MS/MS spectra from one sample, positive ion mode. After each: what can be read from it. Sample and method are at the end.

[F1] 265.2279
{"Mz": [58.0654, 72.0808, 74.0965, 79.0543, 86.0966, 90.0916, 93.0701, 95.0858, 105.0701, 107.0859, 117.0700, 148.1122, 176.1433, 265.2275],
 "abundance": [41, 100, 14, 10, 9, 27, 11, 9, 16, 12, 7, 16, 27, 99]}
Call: The ion is C16H29N2O+. RT = 7.2 min.
Peak formulas, by exact mass: 58.0654 = C3H8N+; 72.0808 = C4H10N+; 74.0965 = C4H12N+; 79.0543 = C6H7+; 86.0966 = C5H12N+; 90.0916 = C4H12NO+; 93.0701 = C7H9+; 95.0858 = C7H11+; 105.0701 = C8H9+; 107.0859 = C8H11+; 117.0700 = C9H9+; 148.1122 = C10H14N+; 176.1433 = C12H18N+; 265.2275 = C16H29N2O+ precursor

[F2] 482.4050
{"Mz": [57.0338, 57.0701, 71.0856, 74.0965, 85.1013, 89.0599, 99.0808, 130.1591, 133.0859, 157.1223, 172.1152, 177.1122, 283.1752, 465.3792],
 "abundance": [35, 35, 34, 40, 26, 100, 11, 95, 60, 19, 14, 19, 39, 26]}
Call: The ion is C25H56NO7+. Likely class: Organooxygen compounds. RT = 7.2 min.
Peak formulas, by exact mass: 57.0338 = C3H5O+; 57.0701 = C4H9+; 71.0856 = C5H11+; 85.1013 = C6H13+; 99.0808 = C6H11O+; 157.1223 = C9H17O2+; 283.1752 = C12H27O7+; 465.3792 = C25H53O7+

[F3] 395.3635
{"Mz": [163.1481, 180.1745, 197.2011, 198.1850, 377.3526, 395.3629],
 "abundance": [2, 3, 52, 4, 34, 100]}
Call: Tentative composition C24H47N2O2+. RT = 7.3 min.
Peak formulas, by exact mass: 180.1745 = C12H22N+; 197.2011 = C12H25N2+; 198.1850 = C12H24NO+; 377.3526 = C24H45N2O+; 395.3629 = C24H47N2O2+ precursor

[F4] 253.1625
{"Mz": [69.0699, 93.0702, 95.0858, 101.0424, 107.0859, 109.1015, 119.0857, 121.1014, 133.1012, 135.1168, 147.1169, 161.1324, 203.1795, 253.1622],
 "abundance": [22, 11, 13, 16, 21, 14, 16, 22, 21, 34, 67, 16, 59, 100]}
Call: The ion is C15H25OS+. RT = 7.3 min.
Peak formulas, by exact mass: 69.0699 = C5H9+; 93.0702 = C7H9+; 95.0858 = C7H11+; 101.0424 = C5H9S+; 107.0859 = C8H11+; 109.1015 = C8H13+; 119.0857 = C9H11+; 121.1014 = C9H13+; 133.1012 = C10H13+; 135.1168 = C10H15+; 147.1169 = C11H15+; 161.1324 = C12H17+; 203.1795 = C15H23+; 253.1622 = C15H25OS+ precursor

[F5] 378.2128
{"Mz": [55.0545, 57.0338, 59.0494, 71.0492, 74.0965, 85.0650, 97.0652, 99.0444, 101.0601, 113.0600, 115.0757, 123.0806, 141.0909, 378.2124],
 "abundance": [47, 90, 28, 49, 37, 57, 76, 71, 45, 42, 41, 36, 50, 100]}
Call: The ion is C17H32NO8+. RT = 7.3 min.
Peak formulas, by exact mass: 55.0545 = C4H7+; 57.0338 = C3H5O+; 59.0494 = C3H7O+; 71.0492 = C4H7O+; 85.0650 = C5H9O+; 97.0652 = C6H9O+; 99.0444 = C5H7O2+; 101.0601 = C5H9O2+; 113.0600 = C6H9O2+; 115.0757 = C6H11O2+; 123.0806 = C8H11O+; 141.0909 = C8H13O2+; 378.2124 = C17H32NO8+ precursor

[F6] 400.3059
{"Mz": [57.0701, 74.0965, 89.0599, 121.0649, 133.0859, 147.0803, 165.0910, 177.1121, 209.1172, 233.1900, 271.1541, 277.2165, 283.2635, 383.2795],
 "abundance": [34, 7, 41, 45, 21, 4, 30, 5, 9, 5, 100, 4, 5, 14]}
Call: The ion is C22H42NO5+. Likely class: Benzene and substituted derivatives. RT = 7.5 min.
Peak formulas, by exact mass: 57.0701 = C4H9+; 121.0649 = C8H9O+; 147.0803 = C10H11O+; 165.0910 = C10H13O2+; 209.1172 = C12H17O3+; 271.1541 = C14H23O5+; 283.2635 = C18H35O2+; 383.2795 = C22H39O5+

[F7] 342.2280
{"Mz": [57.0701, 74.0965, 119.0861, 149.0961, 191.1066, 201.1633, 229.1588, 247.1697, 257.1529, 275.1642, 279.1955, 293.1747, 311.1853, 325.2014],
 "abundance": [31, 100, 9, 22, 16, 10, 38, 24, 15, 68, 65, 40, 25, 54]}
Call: The ion is C18H32NO5+. RT = 7.5 min.
Peak formulas, by exact mass: 57.0701 = C4H9+; 119.0861 = C9H11+; 149.0961 = C10H13O+; 201.1633 = C15H21+; 229.1588 = C16H21O+; 247.1697 = C16H23O2+; 257.1529 = C17H21O2+; 275.1642 = C17H23O3+; 279.1955 = C17H27O3+; 293.1747 = C17H25O4+; 311.1853 = C17H27O5+; 325.2014 = C18H29O5+

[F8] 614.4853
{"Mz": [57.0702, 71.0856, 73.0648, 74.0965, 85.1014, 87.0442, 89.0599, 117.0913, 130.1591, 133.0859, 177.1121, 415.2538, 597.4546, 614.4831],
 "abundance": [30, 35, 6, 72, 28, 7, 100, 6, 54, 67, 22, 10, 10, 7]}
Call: The ion is C31H68NO10+. Likely class: Organooxygen compounds. RT = 7.5 min.
Peak formulas, by exact mass: 57.0702 = C4H9+; 71.0856 = C5H11+; 73.0648 = C4H9O+; 85.1014 = C6H13+; 87.0442 = C4H7O2+; 89.0599 = C4H9O2+; 117.0913 = C6H13O2+; 133.0859 = C6H13O3+; 177.1121 = C8H17O4+; 415.2538 = C18H39O10+; 597.4546 = C31H65O10+; 614.4831 = C31H68NO10+ precursor

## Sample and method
Organism listed for the study: Cyanobacteria
Acquired on: Q Exactive
Study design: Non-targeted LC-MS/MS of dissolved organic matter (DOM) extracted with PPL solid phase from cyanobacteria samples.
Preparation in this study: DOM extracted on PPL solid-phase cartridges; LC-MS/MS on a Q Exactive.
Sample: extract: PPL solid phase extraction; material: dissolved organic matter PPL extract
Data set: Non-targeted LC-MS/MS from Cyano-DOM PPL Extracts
